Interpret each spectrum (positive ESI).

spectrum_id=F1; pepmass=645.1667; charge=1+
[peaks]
(195.0287,100) C9H7O5+
(321.0604,50) C15H13O8+
(127.0389,41) C6H7O3+
(153.0181,38) C7H5O4+
(303.0496,16) C15H11O7+
(337.4114,6)
(409.8617,4)
(88.0254,4)
Annotation: Composition C27H33O18+; not identified further. Retention time: 1.9 min.

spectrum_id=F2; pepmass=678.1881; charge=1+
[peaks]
(167.0337,100) C8H7O4+
(171.0286,66) C7H7O5+
(153.0183,41) C7H5O4+
(139.0389,13) C7H7O3+
(337.4047,11)
(127.0391,6) C6H7O3+
(82.8744,5)
(162.0766,5) C6H12NO4+
(150.0553,5) C8H8NO2+
(161.9305,5)
(100.0097,5)
Annotation: Ion C27H36NO19+, likely [M+NH4]+ of C27H32O19; structure open. Likely class: Tannins. Retention time: 2.0 min.

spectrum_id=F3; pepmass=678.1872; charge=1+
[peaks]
(167.0338,100) C8H7O4+
(171.0286,95) C7H7O5+
(153.0180,45) C7H5O4+
(139.0389,13) C7H7O3+
(337.3468,6)
(337.3838,4)
(127.0393,4) C6H7O3+
Annotation: Ion C27H36NO19+, likely [M+NH4]+ of C27H32O19; structure open. Retention time: 3.3 min.

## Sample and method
Species: Monolena
Mass spectrometer: Orbitrap Fusion
Study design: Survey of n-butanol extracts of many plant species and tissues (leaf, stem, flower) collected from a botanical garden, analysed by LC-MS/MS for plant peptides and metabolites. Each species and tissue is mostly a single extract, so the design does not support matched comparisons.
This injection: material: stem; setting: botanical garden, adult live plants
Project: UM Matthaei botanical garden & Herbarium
Tags: Plant peptides
